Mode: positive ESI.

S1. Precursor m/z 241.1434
79.055: 102 (C6H7+)
81.070: 203 (C6H9+)
85.065: 97 (C5H9O+)
93.070: 170 (C7H9+)
95.086: 194 (C7H11+)
97.029: 137 (C5H5O2+)
101.024: 139 (C4H5O3+)
105.070: 184 (C8H9+)
107.049: 126 (C7H7O+)
107.086: 198 (C8H11+)
109.065: 104 (C7H9O+)
119.086: 216 (C9H11+)
121.065: 116 (C8H9O+)
121.101: 153 (C9H13+)
123.081: 187 (C8H11O+)
123.117: 222 (C9H15+)
133.065: 209
133.101: 110 (C10H13+)
135.117: 363 (C10H15+)
145.101: 412 (C11H13+ loss of C2H8O4)
159.117: 251 (C12H15+ loss of CH6O4)
163.112: 1000 (C11H15O+ loss of C2H6O3)
177.127: 234 (C12H17O+ loss of CH2O2 + H2O)
181.122: 496 (C11H17O2+ loss of C2H4O2)
187.112: 208 (C13H15O+ loss of 3 H2O)
195.138: 115 (C12H19O2+ loss of CH2O2)
205.122: 373 (C13H17O2+ loss of 2 H2O)
223.133: 899 (C13H19O3+ loss of H2O)
Result: The ion is C13H21O4+. Estimated probability 1.00. Eluted at 260 s.

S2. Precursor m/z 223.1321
79.055: 142 (C6H7+)
81.034: 165 (C5H5O+)
81.070: 208 (C6H9+)
93.070: 222 (C7H9+)
95.086: 260 (C7H11+)
97.029: 194 (C5H5O2+)
105.070: 263 (C8H9+)
107.049: 188 (C7H7O+)
107.086: 257 (C8H11+)
109.065: 177 (C7H9O+)
117.070: 140 (C9H9+)
119.086: 253 (C9H11+)
121.065: 153 (C8H9O+)
121.101: 183 (C9H13+)
123.081: 239 (C8H11O+)
133.065: 281 (C9H9O+ loss of C4H10O2)
133.101: 165 (C10H13+ loss of C3H6O3)
135.117: 418 (C10H15+ loss of C3H4O3)
145.101: 489 (C11H13+ loss of C2H6O3)
159.117: 338 (C12H15+ loss of CH2O2 + H2O)
163.112: 1000 (C11H15O+ loss of C2H4O2)
167.154: 138
177.127: 203 (C12H17O+ loss of CH2O2)
181.122: 399 (C11H17O2+ loss of C2H2O)
187.112: 182 (C13H15O+ loss of 2 H2O)
195.150: 608
205.122: 277 (C13H17O2+ loss of H2O)
223.132: 257 (C13H19O3+ precursor)
Result: The ion is C13H19O3+. Estimated probability 1.00. Eluted at 260 s.

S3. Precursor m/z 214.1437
79.055: 48 (C6H7+)
81.070: 42 (C6H9+)
83.050: 54 (C5H7O+)
85.065: 332 (C5H9O+)
91.055: 175 (C7H7+)
93.070: 225 (C7H9+)
95.050: 61 (C6H7O+)
95.086: 58 (C7H11+)
97.065: 222 (C6H9O+)
97.102: 620 (C7H13+)
101.024: 886 (C4H5O3+)
105.070: 59 (C8H9+)
107.049: 87 (C7H7O+)
107.086: 149 (C8H11+)
109.101: 101 (C8H13+)
117.070: 90 (C9H9+ loss of C2H11NO3)
119.086: 365 (C9H11+ loss of C2H9NO3)
121.065: 307 (C8H9O+ loss of C3H11NO2)
133.065: 54 (C9H9O+ loss of C2H11NO2)
133.101: 416 (C10H13+ loss of CH7NO3)
137.096: 544 (C9H13O+ loss of C2H7NO2)
143.085: 200 (C11H11+ loss of H9NO3)
149.940: 51
151.112: 682 (C10H15O+ loss of CH5NO2)
161.096: 1000 (C11H13O+ loss of 2 H2O + NH3)
169.122: 250 (C10H17O2+ loss of CH3NO)
179.107: 600 (C11H15O2+ loss of H2O + NH3)
197.117: 857 (C11H17O3+ loss of NH3)
Result: C11H20NO3+; most likely C11H16O3 as [M+NH4]+. No structure assigned. Estimated probability 0.96. Eluted at 263 s.

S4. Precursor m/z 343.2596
79.055: 73 (C6H7+)
83.086: 40
85.065: 39
96.081: 380 (C6H10N+)
97.065: 42 (C6H9O+)
102.092: 53 (C5H12NO+)
113.108: 38
114.092: 873 (C6H12NO+)
128.107: 144 (C7H14NO+)
131.118: 92 (C6H15N2O+)
132.102: 449 (C6H14NO2+)
152.107: 47 (C9H14NO+)
180.138: 60 (C11H18NO+)
197.165: 145 (C11H21N2O+)
198.149: 208 (C11H20NO2+)
206.154: 64
209.164: 40 (C12H21N2O+)
210.149: 79 (C12H20NO2+)
212.165: 77 (C12H22NO2+)
215.175: 442 (C11H23N2O2+)
223.180: 117 (C13H23N2O+)
224.164: 188 (C13H22NO2+)
227.175: 97 (C12H23N2O2+)
229.191: 136 (C12H25N2O2+)
241.191: 225 (C13H25N2O2+)
307.238: 1000 (C18H31N2O2+ loss of 2 H2O)
325.248: 840 (C18H33N2O3+ loss of H2O)
343.258: 254 (C18H35N2O4+ precursor)
Result: C18H35N2O4+; most likely C18H34N2O4 as [M+H]+. No structure assigned. Estimated probability 0.96. Eluted at 265 s.

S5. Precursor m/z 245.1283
81.070: 56 (C6H9+)
93.070: 39 (C7H9+)
95.086: 49 (C7H11+)
98.060: 123 (C5H8NO+)
105.070: 23
107.086: 46 (C8H11+)
109.101: 21
120.081: 660 (C8H10N+)
121.065: 42 (C8H9O+)
130.065: 21
135.081: 23
144.081: 52 (C10H10N+)
145.084: 22
149.133: 48 (C11H17+ loss of C3N2O2)
153.091: 26 (C9H13O2+ loss of C5H4N2)
154.074: 125 (C7H10N2O2+•)
161.132: 28 (C12H17+ loss of C2N2O2)
172.112: 47 (C12H14N+ loss of C2H3NO2)
173.132: 37 (C13H17+ loss of CN2O2)
179.143: 28
181.097: 37 (C9H13N2O2+ loss of C5H4)
191.143: 35
203.118: 35 (C12H15N2O+ loss of C2H2O)
209.153: 72
217.134: 103 (C13H17N2O+ loss of CO)
227.118: 21
230.105: 21
245.129: 1000 (C14H17N2O2+ precursor)
Result: The ion is C14H17N2O2+. Estimated probability 1.00. Eluted at 267 s.

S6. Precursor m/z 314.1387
91.055: 15 (C7H7+ benzyl/tropylium)
93.070: 29 (C7H9+)
96.045: 35
103.054: 12 (C8H7+)
111.044: 11
117.034: 24 (C8H5O+)
121.065: 279 (C8H9O+ from *CCc1ccc(O)cc1)
130.065: 11
145.028: 261 (C9H5O2+)
149.060: 12 (C9H9O2+ from *C=Cc1ccc(O)c(OC)c1)
174.092: 10
177.055: 1000 (C10H9O3+ feruloyl acylium)
230.154: 24
250.150: 18
286.190: 14
296.186: 10
314.138: 240 (C18H20NO4+ precursor)
Result: Level 2: feruloyltyramine | C18H19NO4 | [M+H]+ | COc1cc(C=CC(=O)NCCc2ccc(O)cc2)ccc1O Isomers are not excluded. Class: Phenols. Eluted at 268 s.

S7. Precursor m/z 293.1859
89.035: 225 (C2H5N2O2+)
91.055: 138 (C7H7+)
95.050: 40 (C6H7O+)
105.034: 1000 (C7H5O+)
105.070: 45 (C8H9+)
106.065: 53 (C7H8N+)
107.049: 32
117.070: 136 (C9H9+)
120.081: 42 (C8H10N+)
122.060: 27
131.085: 53 (C10H11+)
141.070: 36
144.081: 61 (C10H10N+)
144.138: 102 (C8H18NO+)
149.071: 23
155.085: 49 (C12H11+)
164.071: 78 (C9H10NO2+)
169.133: 183 (C9H17N2O+)
197.132: 76 (C15H17+ loss of CH8N2O3)
204.175: 256 (C14H22N+ loss of C2H3NO3)
205.158: 77 (C14H21O+ loss of C2H4N2O2)
214.159: 299 (C15H20N+ loss of CH5NO3)
215.143: 99 (C15H19O+ loss of CH6N2O2)
232.170: 275 (C15H22NO+ loss of CH3NO2)
247.180: 56 (C15H23N2O+ loss of CH2O2)
248.128: 47 (C14H18NO3+ loss of C2H7N)
258.148: 64 (C16H20NO2+ loss of H2O + NH3)
293.190: 169
Result: C16H25N2O3+; most likely C16H24N2O3 as [M+H]+. No structure assigned. Estimated probability 0.84. Eluted at 268 s.

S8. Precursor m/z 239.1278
81.071: 36 (C6H9+)
83.013: 38 (C4H3O2+)
90.977: 19
95.086: 622 (C7H11+)
99.044: 17
99.081: 330 (C6H11O+)
113.096: 16
121.065: 22
123.081: 150 (C8H11O+)
135.080: 15
141.055: 18
141.091: 84 (C8H13O2+ loss of C5H6O2)
153.055: 116 (C8H9O3+ loss of C5H10O)
159.102: 112 (C8H15O3+ loss of C5H4O)
163.039: 44
165.054: 21
165.091: 15
167.070: 22
179.070: 88 (C10H11O3+ loss of C3H8O)
179.106: 23
183.101: 53
191.154: 26
194.118: 18
198.132: 15
203.107: 18
221.117: 85 (C13H17O3+ loss of H2O)
221.165: 137
239.128: 1000 (C13H19O4+ precursor)
Result: The ion is C13H19O4+. Estimated probability 1.00. Eluted at 269 s.

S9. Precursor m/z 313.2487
81.071: 96 (C6H9+)
85.065: 25
91.054: 33
98.097: 514 (C6H12N+)
114.092: 121 (C6H12NO+)
116.107: 254 (C6H14NO+)
118.032: 245
120.081: 29
126.092: 36
174.900: 24
182.154: 164 (C11H20NO+)
192.911: 34
194.063: 784
194.154: 322 (C12H20NO+)
195.062: 22
199.181: 97 (C11H23N2O+)
200.165: 24
203.179: 23
211.180: 138 (C12H23N2O+)
212.164: 134 (C12H22NO2+)
217.191: 67 (C11H25N2O2+ loss of C6H8O)
220.905: 20
229.191: 219 (C12H25N2O2+ loss of C5H8O)
248.900: 79
249.146: 73
266.911: 50
295.238: 1000 (C17H31N2O2+ loss of H2O)
313.249: 413 (C17H33N2O3+ precursor)
Result: The ion is C17H33N2O3+. Estimated probability 0.99. Eluted at 272 s.

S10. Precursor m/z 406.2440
79.055: 61 (C6H7+)
81.070: 106 (C6H9+)
83.086: 76 (C6H11+)
93.070: 139 (C7H9+)
95.086: 93 (C7H11+)
97.028: 45 (C5H5O2+)
107.086: 161 (C8H11+)
109.101: 65 (C8H13+)
121.064: 50 (C8H9O+)
121.102: 65 (C9H13+)
123.117: 165 (C9H15+)
125.060: 103 (C7H9O2+)
131.085: 40 (C10H11+)
135.081: 72 (C9H11O+)
135.117: 62 (C10H15+)
139.075: 136 (C8H11O2+)
147.117: 58 (C11H15+)
149.133: 331 (C11H17+)
153.091: 97 (C9H13O2+)
163.148: 545 (C12H19+)
173.132: 123 (C13H17+)
191.143: 730 (C13H19O+)
209.154: 1000 (C13H21O2+)
227.164: 706 (C13H23O3+)
261.097: 96 (C11H17O7+)
278.105: 121
279.108: 354 (C11H19O8+)
406.246: 495 (C19H36NO8+ precursor)
Result: C19H36NO8+; most likely C19H32O8 as [M+NH4]+. No structure assigned. Estimated probability 0.99. Eluted at 273 s.

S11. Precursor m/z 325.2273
81.070: 55 (C6H9+)
91.055: 34
93.071: 21
95.086: 171 (C7H11+)
105.070: 30
107.086: 52 (C8H11+)
109.101: 121 (C8H13+)
113.108: 21
119.086: 45 (C9H11+)
121.101: 20
123.055: 165 (C6H7N2O+)
123.117: 51 (C9H15+)
133.101: 78 (C10H13+)
147.117: 86 (C11H15+)
161.132: 159 (C12H17+)
175.149: 21
203.179: 1000 (C15H23+)
280.205: 55 (C20H26N+ loss of CH3NO)
308.202: 20
325.227: 41 (C21H29N2O+ precursor)
Result: Best ion formula, uncertain: C21H29N2O+. Estimated probability 0.51. Eluted at 277 s.

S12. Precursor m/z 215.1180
95.086: 10
97.077: 13
105.034: 20
106.037: 19
109.076: 135 (C6H9N2+)
109.102: 17
121.076: 31
130.065: 24
137.071: 953 (C7H9N2O+ loss of C6H6)
149.133: 10
151.139: 11
162.099: 16
174.091: 11
179.134: 24
180.110: 13
188.093: 22
194.093: 14
200.093: 33
215.118: 1000 (C13H15N2O+ precursor)
Result: C13H15N2O+; most likely C13H14N2O as [M+H]+. No structure assigned. Estimated probability 0.92. Eluted at 278 s.
Chance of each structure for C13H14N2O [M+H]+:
36% Butrepyrazinone, Cc1nc(Cc2ccccc2)c(=O)[nH]c1C
4% 6-benzyl-3,5-dimethyl-1H-pyrazin-2-one, Cc1nc(C)c(=O)[nH]c1Cc1ccccc1
60% none of these

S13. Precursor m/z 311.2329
81.070: 63 (C6H9+)
84.081: 54 (C5H10N+)
85.065: 113 (C5H9O+)
94.066: 240 (C6H8N+)
95.049: 112 (C6H7O+)
99.081: 95 (C6H11O+)
101.060: 61 (C5H9O2+)
102.064: 54
111.092: 285 (C6H11N2+)
112.076: 1000 (C6H10NO+)
116.107: 47 (C6H14NO+)
129.102: 230 (C6H13N2O+)
150.004: 76
160.079: 53
178.123: 271 (C11H16NO+)
192.138: 145 (C12H18NO+)
195.149: 339 (C11H19N2O+)
196.133: 333 (C11H18NO2+)
199.144: 51 (C10H19N2O2+)
209.165: 357 (C12H21N2O+)
210.149: 232 (C12H20NO2+)
213.160: 837 (C11H21N2O2+ loss of C6H10O)
227.034: 52
227.175: 971 (C12H23N2O2+ loss of C5H8O)
293.092: 72
293.128: 44
293.222: 660 (C17H29N2O2+ loss of H2O)
311.233: 421 (C17H31N2O3+ precursor)
Result: The ion is C17H31N2O3+. Estimated probability 0.99. Eluted at 279 s.

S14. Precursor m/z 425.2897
79.055: 20
81.070: 36
83.086: 19
93.070: 70 (C7H9+)
95.049: 10
95.086: 41 (C7H11+)
97.029: 21
97.102: 33
99.044: 11
107.050: 15
107.086: 51 (C8H11+)
109.101: 161 (C8H13+)
113.060: 11
117.070: 10
119.086: 14
121.065: 30
121.101: 36
125.060: 62 (C7H9O2+)
133.101: 34
135.081: 18
135.117: 188 (C10H15+)
139.075: 52 (C8H11O2+)
149.132: 319 (C11H17+)
153.091: 28
159.117: 92 (C12H15+)
177.127: 551 (C12H17O+)
195.138: 1000 (C12H19O2+)
289.139: 16
Result: The ion is C24H41O6+. Estimated probability 0.97. Eluted at 280 s.

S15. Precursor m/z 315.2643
81.070: 57 (C6H9+)
85.065: 21
98.097: 461 (C6H12N+)
99.081: 54 (C6H11O+)
114.091: 17
116.107: 306 (C6H14NO+)
121.065: 24
122.068: 18
128.107: 20
136.076: 203 (C8H10NO+)
145.028: 16
146.032: 20
177.055: 69
178.058: 75
178.086: 88
182.154: 167 (C11H20NO+)
196.170: 159 (C12H22NO+)
199.180: 82 (C11H23N2O+)
200.165: 47 (C11H22NO2+)
213.162: 17
213.196: 57 (C12H25N2O+)
214.180: 42 (C12H24NO2+)
217.191: 103 (C11H25N2O2+ loss of C6H10O)
231.207: 114 (C12H27N2O2+ loss of C5H8O)
297.101: 20
297.160: 14
297.253: 1000 (C17H33N2O2+ loss of H2O)
315.264: 213 (C17H35N2O3+ precursor)
Result: C17H35N2O3+; most likely C17H34N2O3 as [M+H]+. No structure assigned. Estimated probability 0.86. Eluted at 282 s.

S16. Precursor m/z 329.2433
81.070: 40 (C6H9+)
82.066: 22
84.081: 36
85.065: 66 (C5H9O+)
94.066: 229 (C6H8N+)
95.050: 74 (C6H7O+)
98.985: 374
99.081: 66 (C6H11O+)
111.092: 216 (C6H11N2+)
112.076: 803 (C6H10NO+)
116.107: 30
117.139: 19
129.102: 157 (C6H13N2O+)
174.992: 45
176.989: 23
178.123: 198 (C11H16NO+)
192.138: 122
195.149: 314 (C11H19N2O+)
196.133: 270 (C11H18NO2+)
199.144: 19
209.165: 365 (C12H21N2O+)
210.149: 220 (C12H20NO2+)
213.160: 815 (C11H21N2O2+)
227.175: 1000 (C12H23N2O2+)
283.121: 50
293.222: 678 (C17H29N2O2+ loss of 2 H2O)
301.131: 20
311.233: 822 (C17H31N2O3+ loss of H2O)
Result: C17H33N2O4+; most likely C17H32N2O4 as [M+H]+. No structure assigned. Estimated probability 0.98. Eluted at 282 s.

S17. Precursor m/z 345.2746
79.055: 54 (C6H7+)
95.086: 61 (C7H11+)
96.081: 308 (C6H10N+)
102.092: 53 (C5H12NO+)
114.092: 669 (C6H12NO+)
127.087: 64 (C6H11N2O+)
145.028: 184
146.032: 154
151.075: 43 (C9H11O2+)
177.055: 595
178.058: 621
197.165: 99 (C11H21N2O+)
198.149: 176 (C11H20NO2+)
208.883: 53
211.181: 70 (C12H23N2O+)
212.164: 126 (C12H22NO2+)
215.175: 298 (C11H23N2O2+)
219.174: 141 (C15H23O+)
225.196: 83 (C13H25N2O+)
226.180: 160 (C13H24NO2+)
226.893: 52
229.191: 227 (C12H25N2O2+)
243.207: 297 (C13H27N2O2+)
275.139: 175
280.868: 60
309.253: 1000 (C18H33N2O2+ loss of 2 H2O)
327.134: 96
327.264: 755 (C18H35N2O3+ loss of H2O)
Result: C18H37N2O4+; most likely C18H36N2O4 as [M+H]+. No structure assigned. Estimated probability 0.96. Eluted at 282 s.

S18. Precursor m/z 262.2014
79.055: 30
81.070: 81 (C6H9+)
90.977: 23
93.070: 98 (C7H9+)
95.086: 130 (C7H11+)
107.086: 70 (C8H11+)
109.101: 65 (C8H13+)
111.044: 69 (C6H7O2+)
119.086: 21
121.065: 143 (C8H9O+)
127.075: 34
135.080: 76 (C9H11O+)
137.096: 32
139.075: 168 (C8H11O2+)
144.081: 273
147.117: 44 (C11H15+)
149.096: 24
149.132: 250 (C11H17+)
153.091: 165
155.107: 27
163.148: 46 (C12H19+ loss of CH9NO4)
167.107: 31
167.143: 21
173.132: 93 (C13H17+ loss of H11NO4)
191.143: 259 (C13H19O+ loss of H9NO3)
209.154: 1000 (C13H21O2+ loss of 2 H2O + NH3)
217.133: 108
227.164: 52 (C13H23O3+ loss of H2O + NH3)
Result: The ion is C13H28NO4+. Estimated probability 1.00. Eluted at 283 s.

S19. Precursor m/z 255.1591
81.070: 16
83.013: 19
93.070: 25
95.086: 31
97.065: 22
97.102: 41 (C7H13+)
107.086: 27
111.044: 19
111.081: 16
121.101: 39
125.023: 49 (C6H5O3+)
125.060: 16
135.117: 39
139.112: 18
141.055: 154 (C7H9O3+)
145.101: 19
153.055: 196 (C8H9O3+)
163.075: 22
163.112: 38
163.148: 45 (C12H19+ loss of C2H4O4)
177.091: 17
181.086: 30
181.122: 58 (C11H17O2+ loss of C3H6O2)
191.143: 81 (C13H19O+ loss of CH2O2 + H2O)
199.133: 36
219.138: 56 (C14H19O2+ loss of 2 H2O)
237.148: 1000 (C14H21O3+ loss of H2O)
255.158: 26 (C14H23O4+ precursor)
Result: C14H23O4+; most likely C14H22O4 as [M+H]+. No structure assigned. Estimated probability 0.98. Eluted at 283 s.

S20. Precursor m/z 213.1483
79.055: 119 (C6H7+)
81.070: 213 (C6H9+)
83.086: 107 (C6H11+)
84.960: 54
93.070: 436 (C7H9+)
95.050: 47 (C6H7O+)
95.086: 226 (C7H11+)
97.029: 94 (C5H5O2+)
97.102: 161 (C7H13+)
107.049: 53 (C7H7O+)
107.086: 288 (C8H11+)
109.101: 701 (C8H13+)
117.070: 60 (C9H9+ loss of C3H12O3)
119.086: 48 (C9H11+ loss of C3H10O3)
121.065: 142
121.101: 177 (C9H13+ loss of C3H8O3)
123.117: 87 (C9H15+ loss of C3H6O3)
125.060: 127 (C7H9O2+ loss of C5H12O)
131.086: 63 (C10H11+ loss of C2H10O3)
133.101: 112 (C10H13+ loss of C2H8O3)
135.081: 97 (C9H11O+ loss of C3H10O2)
135.117: 399 (C10H15+ loss of C2H6O3)
139.075: 131 (C8H11O2+ loss of C4H10O)
149.132: 882 (C11H17+ loss of CH2O2 + H2O)
153.091: 48 (C9H13O2+ loss of C3H8O)
159.117: 366 (C12H15+ loss of 3 H2O)
177.127: 1000 (C12H17O+ loss of 2 H2O)
195.138: 246 (C12H19O2+ loss of H2O)
Result: The ion is C12H21O3+. Estimated probability 1.00. Eluted at 285 s.

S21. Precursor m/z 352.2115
79.055: 34
80.050: 37
81.070: 98 (C6H9+)
85.029: 33
93.070: 153 (C7H9+)
95.086: 123 (C7H11+)
107.086: 91 (C8H11+)
108.045: 1000 (C6H6NO+)
109.102: 65 (C8H13+)
111.044: 107 (C6H7O2+)
121.065: 174 (C8H9O+)
126.055: 712 (C6H8NO2+)
130.065: 39
135.081: 149 (C9H11O+)
137.096: 54 (C9H13O+)
139.075: 176 (C8H11O2+)
147.117: 47 (C11H15+)
149.096: 33
149.132: 298 (C11H17+)
153.091: 218 (C9H13O2+)
155.107: 34
163.148: 52 (C12H19+)
173.132: 131 (C13H17+)
191.143: 299 (C13H19O+)
209.154: 876 (C13H21O2+)
227.164: 164 (C13H23O3+)
334.201: 405 (C19H28NO4+ loss of H2O)
352.210: 892 (C19H30NO5+ precursor)
Result: C19H30NO5+; most likely C19H29NO5 as [M+H]+. No structure assigned. Estimated probability 0.82. Eluted at 285 s.

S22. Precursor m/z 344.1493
98.985: 47
111.044: 19
112.076: 11
117.034: 33
120.045: 11
133.086: 12
143.987: 13
145.028: 281 (C9H5O2+)
149.060: 17
151.075: 45 (C9H11O2+)
162.055: 18
174.992: 11
177.055: 1000 (C10H9O3+)
201.993: 13
212.014: 12
228.045: 32
243.149: 27
254.060: 18
280.075: 123
298.088: 14
303.117: 13
344.149: 25 (C19H22NO5+ precursor)
Result: The ion is C19H22NO5+. Likely class: Cinnamic acids and derivatives. Estimated probability 1.00. Eluted at 289 s.

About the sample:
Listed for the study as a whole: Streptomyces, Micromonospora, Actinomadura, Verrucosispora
MS platform: Q Exactive
Medium: medium A1
Material: bacterial culture crude extract
Extract: ethyl acetate
Strain: PTE-036
Time: 7 days
Method: Q Exactive, C18, positive mode
Project: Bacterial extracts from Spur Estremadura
